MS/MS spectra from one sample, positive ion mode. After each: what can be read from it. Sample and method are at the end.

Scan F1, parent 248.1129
69.0338 8 C4H5O+
70.0654 8 C4H8N+
81.0338 5 C5H5O+
84.0445 8 C4H6NO+
85.0286 9 C4H5O2+
86.0602 23 C4H8NO+
86.0967 6 C5H12N+
87.0442 32 C4H7O2+
97.0285 20 C5H5O2+
98.0601 41 C5H8NO+
98.0964 5 C6H12N+
104.0707 11 C4H10NO2+
116.0707 22 C5H10NO2+
118.0865 7 C5H12NO2+
127.0388 5 C6H7O3+
128.0710 11 C6H10NO2+
129.0035 13
143.0190 14
144.0660 5 C6H10NO3+
147.0140 30
147.0502 7
155.0190 12
159.0142 9
161.0296 9
164.0706 7 C9H10NO2+ loss of CH8O4
171.0134 5
173.0295 15
177.0243 7
182.0816 23 C9H12NO3+ loss of CH6O3
189.0246 14
194.0812 11 C10H12NO3+ loss of 3 H2O
212.0917 10 C10H14NO4+ loss of 2 H2O
221.0510 5
230.1020 38 C10H16NO5+ loss of H2O
230.1377 24
248.1128 100 precursor
Interpretation: Ion formula C10H18NO6+; adduct and structure open. Class: Carboxylic acids and derivatives. Observed at 0.3 min.

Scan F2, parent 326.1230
61.0290 8 C2H5O2+
69.0338 23 C4H5O+
70.0655 15 C4H8N+
73.0286 7 C3H5O2+
85.0286 59 C4H5O2+
87.0315 7
91.0390 13 C3H7O3+
96.0443 7 C5H6NO+
97.0286 37 C5H5O2+
99.0442 6 C5H7O2+
104.1071 30 C5H14NO+
107.0494 21 C7H7O+
119.0492 18 C8H7O+
121.0648 13 C8H9O+
123.0444 51 C7H7O2+
127.0391 39 C6H7O3+
136.0759 67 C8H10NO+
144.0658 22 C6H10NO3+
145.0497 18 C6H9O4+
147.0445 25 C9H7O2+
148.0759 62 C9H10NO+
160.0756 12 C10H10NO+
161.0684 6
165.0550 80 C9H9O3+
178.0866 6 C10H12NO2+
182.0813 57 C9H12NO3+
184.0742 35 C9H12O4+•
194.0561 21
194.0811 24 C10H12NO3+
214.0860 14 C13H12NO2+
260.0914 22 C14H14NO4+ loss of CH6O3
262.1074 21 C14H16NO4+ loss of CH2O2 + H2O
280.1176 91 C14H18NO5+ loss of CH2O2
308.1126 100 C15H18NO6+ loss of H2O
309.1147 13
326.1246 98 precursor
Interpretation: C15H20NO7+ fits the precursor and fragments; [M+H]+ of C15H19NO7. Structure not assigned. Observed at 0.4 min.

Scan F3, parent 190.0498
70.0654 4
144.1020 15
162.0551 100 C9H8NO2+ loss of CO
163.0587 3
190.0500 68 precursor
Interpretation: Likely formula C10H7NO3 ([M+H]+, ion C10H8NO3+). Class: Quinolines and derivatives. Observed at 0.4 min.
Possible structures for C10H7NO3 [M+H]+ (probability): Kynurenic acid, O=C(O)c1cc(=O)c2ccccc2[nH]1, p=30% | 8-hydroxy-2-quinolinecarboxylic acid, O=C(O)c1ccc2cccc(O)c2n1, p=4% | other, p=66%

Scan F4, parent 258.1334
70.0654 25 C4H8N+
71.0494 8 C4H7O+
81.0337 10 C5H5O+
83.0493 7 C5H7O+
84.0445 4 C4H6NO+
84.0809 17 C5H10N+
85.0286 6 C4H5O2+
86.0600 7 C4H8NO+
86.0964 18 C5H12N+
96.0445 6 C5H6NO+
97.0285 36 C5H5O2+
98.0601 7 C5H8NO+
99.0443 20 C5H7O2+
104.1071 47 C5H14NO+
112.0395 18 C5H6NO2+
112.0869 7
114.0547 3 C5H8NO2+
124.0393 7 C6H6NO2+
126.0914 4 C7H12NO+
129.1023 12
137.0594 3 C8H9O2+
138.0550 4 C7H8NO2+
143.0579 20
164.1071 16 C10H14NO+ loss of C2H6O4
168.1021 7 C9H14NO2+ loss of C3H6O3
182.0452 22
182.1173 10 C10H16NO2+ loss of C2H4O3
183.0773 4
194.0814 7 C10H12NO3+ loss of C2H8O2
210.1127 23 C11H16NO3+ loss of CH4O2
212.1282 52 C11H18NO3+ loss of CH2O2
234.9903 9
240.0875 8
240.1241 9 C12H18NO4+ loss of H2O
240.1606 10
258.1341 100 precursor
Interpretation: Ion formula C12H20NO5+; adduct and structure open. Observed at 0.4 min.

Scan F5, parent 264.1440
70.0656 3
73.0285 4
85.0286 4 C4H5O2+
86.0965 26 C5H12N+
87.0318 4
87.0441 16 C4H7O2+
97.0650 4
98.0965 4
98.9753 4
116.9855 6
122.0714 26
128.1075 4
131.0579 12
132.1021 8 C6H14NO2+
144.0478 4
144.1022 4 C7H14NO2+
170.9965 4
178.0865 24 C10H12NO2+ loss of CH10O4
182.1177 9 C10H16NO2+ loss of CH6O4
200.1283 100 C10H18NO3+ loss of CH2O2 + H2O
201.1317 3
210.1130 3
218.1392 28 C10H20NO4+ loss of CH2O2
228.1227 25 C11H18NO4+ loss of 2 H2O
246.1339 51 C11H20NO5+ loss of H2O
Interpretation: Likely formula C11H21NO6 ([M+H]+, ion C11H22NO6+). Class: Carboxylic acids and derivatives. Observed at 0.4 min.
Possible structures for C11H21NO6 [M+H]+ (probability): CC(C)CC(NCC(=O)C(O)C(O)CO)C(=O)O, p=19% | CC(C)CC(NCC1(O)OCC(O)C1O)C(=O)O (in silico), p=6% | other, p=75%

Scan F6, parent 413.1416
136.0511 1
184.0744 1
185.0428 5 C6H10NaO5+
205.0480 4 C9H10NaO4+
219.0627 2 C10H12NaO4+
233.0419 8 C10H10NaO5+
250.0814 9 C11H15NaO5+•
251.0886 14 C11H16NaO5+
265.0381 1
271.0489 4
283.0482 1
300.0266 1
302.7739 1
385.1285 1
413.1435 100 precursor
Interpretation: Likely formula C17H26O10 ([M+Na]+, ion C17H26NaO10+). Observed at 0.4 min.
Possible structures for C17H26O10 [M+Na]+ (probability): COc1cc(CC(O)CO)cc(OC)c1OC1OC(CO)C(O)C(O)C1O, p=30% | other, p=70%

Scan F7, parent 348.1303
104.1070 4
123.0438 3 C7H7O2+
158.9963 2
176.0821 17 C9H10N3O+
188.0821 16 C10H10N3O+
189.0075 2
203.0930 20 C10H11N4O+
214.0616 15 C11H8N3O2+
216.0886 53 C10H10N5O+
217.0908 2
231.0876 8 C11H11N4O2+
259.0831 12 C12H11N4O3+ loss of C3H7NO2
277.0928 9 C12H13N4O4+ loss of C3H5NO
289.0809 2
303.1087 55 C14H15N4O4+ loss of CH3NO
304.1123 4
348.1305 100 precursor
Interpretation: Kinetin Riboside, OCC1OC(n2cnc3c(NCc4ccco4)ncnc32)C(O)C1O or a close isomer (C15H17N5O5, [M+H]+). Observed at 0.4 min.
Possible structures for C15H17N5O5 [M+H]+ (probability): Kinetin Riboside, OCC1OC(n2cnc3c(NCc4ccco4)ncnc32)C(O)C1O, p=48% | CC#Cc1nc(N)c2c(C(N)=O)cn(C3OC(CO)C(O)C3O)c2n1, p=6% | other, p=46%

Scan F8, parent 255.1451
70.0655 28 C4H8N+
72.0811 3 C4H10N+
87.0440 3 C4H7O2+
98.0602 20 C5H8NO+
99.0442 3 C5H7O2+
110.0602 19 C6H8NO+
112.0871 7 C5H10N3+
113.0710 11 C5H9N2O+
124.0759 7 C7H10NO+
149.1077 11 C9H13N2+
150.0916 12 C9H12NO+
152.1073 22 C9H14NO+
154.0500 3 C7H8NO3+
168.1021 3 C9H14NO2+ loss of C2H5N3O
173.0119 5
175.0454 3
177.0548 3
177.1029 3 C10H13N2O+ loss of CH6N2O2
185.1026 3
192.1137 3 C10H14N3O+ loss of CH5NO2
193.0975 41 C10H13N2O2+ loss of CH6N2O
194.1289 4 C10H16N3O+ loss of CH3NO2
195.1131 45 C10H15N2O2+ loss of CH4N2O
196.0970 65 C10H14NO3+ loss of CH5N3
197.1003 3
211.0817 3
211.1553 5 C10H19N4O+ loss of CO2
236.0916 3
237.0736 6
237.1341 9 C11H17N4O2+ loss of H2O
238.1200 11 C11H16N3O3+ loss of NH3
239.1030 5
255.1452 100 precursor
Interpretation: Likely formula C11H18N4O3 ([M+H]+, ion C11H19N4O3+). Class: Carboxylic acids and derivatives. Observed at 0.5 min.

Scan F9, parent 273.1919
60.0561 26
70.0655 26 C4H8N+
71.0494 3 C4H7O+
72.0810 8 C4H10N+
87.0792 3
97.0761 3 C5H9N2+
98.0602 3 C5H8NO+
99.0440 4 C5H7O2+
112.0872 9 C5H10N3+
114.1025 17 C5H12N3+
116.0705 6 C5H10NO2+
130.0976 20 C5H12N3O+
158.0925 14 C6H12N3O2+
168.1384 60 C10H18NO+
170.1541 29 C10H20NO+
173.0124 5
175.1195 2
191.0232 5
214.1439 19 C11H20NO3+ loss of CH5N3
238.1558 9 C12H20N3O2+ loss of H2O + NH3
239.1382 4
256.1662 12 C12H22N3O3+ loss of NH3
273.1920 100 precursor
Interpretation: Likely formula C12H24N4O3 ([M+H]+, ion C12H25N4O3+). Class: Carboxylic acids and derivatives. Observed at 0.5 min.

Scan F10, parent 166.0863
103.0542 4 C8H7+ loss of CH5NO2
107.0492 4 C7H7O+ loss of C2H5NO
109.0648 4
120.0809 100 C8H10N+ loss of CH2O2
121.0650 3
121.0843 5
166.0853 8 precursor
Interpretation: Level 3: C9H11NO2 | [M+H]+ | Phenylalanine or isomer | NC(Cc1ccccc1)C(=O)O. (Organic acids and derivatives > Carboxylic acids and derivatives). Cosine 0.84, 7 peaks. Observed at 0.5 min.

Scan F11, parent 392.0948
60.0812 4 C3H10N+
70.0654 4 C4H8N+
99.9534 3
116.9593 3
123.0443 6 C7H7O2+
132.0798 2
149.0234 15 C8H5O3+
151.0380 3
154.1771 3
163.0393 4 C9H7O3+
181.0500 13 C9H9O4+
203.0524 29 C6H12NaO6+
218.8706 3
230.0427 80 C10H9NNaO4+
392.0948 100 precursor
Interpretation: Likely formula C16H19NO9 ([M+Na]+, ion C16H19NNaO9+). Observed at 0.5 min.
Possible structures for C16H19NO9 [M+Na]+ (probability): O=C(O)CC1(OC2OC(CO)C(O)C(O)C2O)C(=O)Nc2ccccc21, p=15% | other, p=85%

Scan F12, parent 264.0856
83.0498 6 C5H7O+
112.0394 91 C5H6NO2+
123.0441 31 C7H7O2+
126.0552 11 C6H8NO2+
135.0448 7 C8H7O2+
142.0498 11 C6H8NO3+
147.0442 29 C9H7O2+
154.0499 61 C7H8NO3+
191.0359 6
220.9516 6
246.0755 11 C13H12NO4+ loss of H2O
246.1504 7
247.1087 9
264.0866 100 precursor
Interpretation: Likely formula C13H13NO5 ([M+H]+, ion C13H14NO5+). Observed at 0.7 min.

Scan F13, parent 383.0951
185.0423 27 C6H10NaO5+
220.0346 1
221.0425 17 C9H10NaO5+
383.0953 100 precursor
Interpretation: Likely formula C15H20O10 ([M+Na]+, ion C15H20NaO10+). Observed at 0.7 min.
Possible structures for C15H20O10 [M+Na]+ (probability): Glucosyringic acid, COc1cc(C(=O)O)cc(OC)c1OC1OC(CO)C(O)C(O)C1O, p=14% | Benzoic acid + 1O, 2MeO, O-Hex, COc1cc(C(=O)OC2OC(CO)C(O)C(O)C2O)cc(OC)c1O, p=8% | COc1cc(C(=O)OC2OC(CO)C(O)C(O)C2O)cc(O)c1OC, p=3% | other, p=75%

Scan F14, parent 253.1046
70.0655 41 C4H8N+
112.0870 24 C5H10N3+
123.0437 1
137.0235 4
165.0538 2
234.9710 2
235.0942 1
253.1047 100 precursor
Interpretation: C9H13N6O3+ fits the precursor and fragments; [M+H]+ of C9H12N6O3. Structure not assigned. Observed at 0.8 min.

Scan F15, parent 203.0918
55.0547 23 C4H7+
55.9687 5
56.9653 9
57.0340 30 C3H5O+
60.0447 4
83.0494 28 C5H7O+
84.9600 44
90.9481 9
96.0447 5
101.0597 70 C5H9O2+
102.9704 6
105.0705 7 C8H9+ loss of CH6O5
107.0858 8 C8H11+ loss of CH4O5
111.0442 100 C6H7O2+ loss of C3H8O3
114.0554 6
118.0465 7
127.0386 7 C6H7O3+ loss of C3H8O2
129.0549 83 C6H9O3+ loss of C3H6O2
130.0478 7
147.0656 13 C6H11O4+ loss of C3H4O
147.0806 6
168.0655 7
171.0853 7
175.0759 22
203.0895 45 precursor
Interpretation: Ion formula C9H15O5+; adduct and structure open. Observed at 0.9 min.
Possible structures for C9H16O6 [M+H-H2O]+ (probability): 6-(2,3-dihydroxypropoxy)-6-oxohexanoic acid, O=C(O)CCCCC(=O)OCC(O)CO, p=9% | O=C(O)CCCCC(=O)OCCC(O)O (in silico), p=4% | other, p=87%

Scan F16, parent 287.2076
56.9730 3
60.0561 25
70.0657 26 C4H8N+
72.0811 13 C4H10N+
87.0318 3
104.1073 3 C5H14NO+
112.0864 10 C5H10N3+
114.1029 16 C5H12N3+
116.0708 7 C5H10NO2+
128.8317 3
130.0977 20 C5H12N3O+
158.0928 15 C6H12N3O2+
182.1542 72 C11H20NO+
184.1703 28 C11H22NO+
185.0498 4
213.1096 5
228.1596 16 C12H22NO3+ loss of CH5N3
241.0737 12
252.1717 6 C13H22N3O2+ loss of H2O + NH3
259.0856 6
270.1812 14 C13H24N3O3+ loss of NH3
287.2072 100 precursor
Interpretation: Likely formula C13H26N4O3 ([M+H]+, ion C13H27N4O3+). Class: Carboxylic acids and derivatives. Observed at 1.1 min.

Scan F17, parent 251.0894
72.9380 2
81.0705 2 C6H9+
86.8764 2
95.0493 3 C6H7O+
98.0606 3
98.9756 3
99.0446 3 C5H7O2+
105.9661 2
116.9862 2
161.0592 3 C10H9O2+ loss of CH7NaO3
167.0707 3 C9H11O3+ loss of C2H5NaO2
175.1107 2
191.0708 14 C11H11O3+ loss of H5NaO2
193.0859 3 C11H13O3+ loss of H3NaO2
205.0870 4
233.0819 10
251.0896 100 precursor
Interpretation: Ion formula C11H16NaO5+; adduct and structure open. Another ion of the same compound would help confirm this. Observed at 1.5 min.

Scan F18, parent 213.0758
56.9653 4
67.0546 4
69.0702 4 C5H9+
79.0544 4 C6H7+
79.0922 3
84.9597 3
88.0759 5
90.9482 4
95.0492 3
95.0855 3
99.0442 12 C5H7O2+
107.0493 15 C7H7O+
107.0857 4 C8H11+
116.9668 5
125.0597 19 C7H9O2+ loss of C3H4O3
135.0445 5 C8H7O2+ loss of C2H6O3
135.0803 3
139.0386 3
149.0599 4 C9H9O2+ loss of CH2O2 + H2O
149.0956 4
151.0393 16 C8H7O3+ loss of C2H6O2
153.0542 6 C8H9O3+ loss of C2H4O2
153.0914 4
158.9774 5
165.0553 7 C9H9O3+ loss of CH4O2
167.0705 100 C9H11O3+ loss of CH2O2
168.1018 5
177.0901 3
181.0277 3
181.0486 3
195.1010 12
213.0761 4 precursor
Interpretation: Likely formula C10H12O5 ([M+H]+, ion C10H13O5+). Observed at 1.6 min.

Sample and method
Acquired on: Q Exactive
Run type: blank
Method: C18 RP-UHPLC Q Exactive positive
Study: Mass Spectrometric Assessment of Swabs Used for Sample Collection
Tags: Swab, metabolomics, GNPS, feces
